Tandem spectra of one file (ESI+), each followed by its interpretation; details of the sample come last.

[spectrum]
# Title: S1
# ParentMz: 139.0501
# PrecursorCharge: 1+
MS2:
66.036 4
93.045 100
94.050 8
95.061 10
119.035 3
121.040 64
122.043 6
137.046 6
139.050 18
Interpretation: C6H6N2O2, seen as [M+H]+. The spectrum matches Urocanic acid, O=C(O)C=Cc1c[nH]cn1 (MSI level 2). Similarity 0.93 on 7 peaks. RT 18 s.
Peak assignments: 121.040: C6H5N2O+ loss of H2O; 95.061: C5H7N2+ loss of CO2; 93.045: C5H5N2+ loss of CH2O2

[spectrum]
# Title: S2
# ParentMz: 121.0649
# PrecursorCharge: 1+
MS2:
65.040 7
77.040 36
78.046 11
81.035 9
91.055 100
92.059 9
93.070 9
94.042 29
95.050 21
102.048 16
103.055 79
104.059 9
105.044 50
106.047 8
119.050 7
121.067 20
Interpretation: Composition C8H9O+; not identified further. This ion alone may not settle the call. RT 20 s.
Peak assignments: 103.055: C8H7+ loss of H2O; 93.070: C7H9+ loss of CO; 91.055: C7H7+ loss of CH2O

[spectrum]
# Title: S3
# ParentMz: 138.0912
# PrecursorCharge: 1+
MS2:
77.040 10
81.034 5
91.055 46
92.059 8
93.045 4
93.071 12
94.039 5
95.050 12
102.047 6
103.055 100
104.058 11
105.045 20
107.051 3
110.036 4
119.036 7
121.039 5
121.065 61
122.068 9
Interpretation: Composition C8H12NO+; not identified further. Likely class: Benzene and substituted derivatives. RT 20 s.
Peak assignments: 121.065: C8H9O+ loss of NH3; 103.055: C8H7+ loss of H2O + NH3; 95.050: C6H7O+ loss of C2H5N; 93.071: C7H9+ loss of CH3NO; 91.055: C7H7+ loss of CH5NO; 81.034: C5H5O+ loss of C3H7N

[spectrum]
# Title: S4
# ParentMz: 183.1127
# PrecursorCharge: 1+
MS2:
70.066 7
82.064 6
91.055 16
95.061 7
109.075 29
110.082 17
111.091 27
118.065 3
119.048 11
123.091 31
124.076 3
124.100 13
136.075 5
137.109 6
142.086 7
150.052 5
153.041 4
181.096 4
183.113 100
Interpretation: Composition C9H15N2O2+; not identified further. RT 25 s.
Peak assignments: 183.113: C9H15N2O2+ precursor; 142.086: C7H12NO2+ loss of C2H3N; 136.075: C8H10NO+ loss of CH5NO; 124.076: C7H10NO+ loss of C2H5NO; 123.091: C7H11N2+ loss of C2H4O2; 119.048: C8H7O+ loss of CH8N2O; 118.065: C8H8N+ loss of CH7NO2; 111.091: C6H11N2+ loss of C3H4O2; 109.075: C6H9N2+ loss of C3H6O2; 95.061: C5H7N2+ loss of C4H8O2; 91.055: C7H7+ loss of C2H8N2O2

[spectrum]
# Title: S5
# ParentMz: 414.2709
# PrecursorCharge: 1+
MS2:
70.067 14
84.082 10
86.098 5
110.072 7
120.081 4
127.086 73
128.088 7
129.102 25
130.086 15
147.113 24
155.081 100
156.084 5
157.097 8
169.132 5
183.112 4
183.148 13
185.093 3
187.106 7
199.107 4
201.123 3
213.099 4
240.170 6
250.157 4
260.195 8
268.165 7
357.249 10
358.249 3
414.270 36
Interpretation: C19H36N5O5+; most likely C19H35N5O5 as [M+H]+. No structure assigned. Likely class: Polypeptides. RT 27 s.
Peak assignments: 414.270: C19H36N5O5+ precursor; 357.249: C17H33N4O4+ loss of C2H3NO; 268.165: C13H22N3O3+; 260.195: C12H26N3O3+; 240.170: C12H22N3O2+; 199.107: C9H15N2O3+; 183.148: C10H19N2O+; 157.097: C7H13N2O2+; 155.081: C7H11N2O2+; 147.113: C6H15N2O2+; 130.086: C6H12NO2+; 127.086: C6H11N2O+; 110.072: C5H8N3+; 84.082: C5H10N+
Possible structures for C19H35N5O5 [M+H]+ (probability): CC(C)CC(NC(=O)C1CCCN1C(=O)CN)C(=O)NC(CCCCN)C(=O)O (in silico) 0.17; CCC(C)C(NC(=O)C1CCCN1C(=O)CN)C(=O)NC(CCCCN)C(=O)O (in silico) 0.06; other 0.77

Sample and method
Source given for the study: food metagenome
Acquired on: maXis
Run details: material: ground meat; extract: ethanol-water (19:1); method: C18 RP-UHPLC, positive ESI, maXis Impact; strain: conventional ground beef
Study: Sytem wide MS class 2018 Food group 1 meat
Tags: meat, food, GFOP
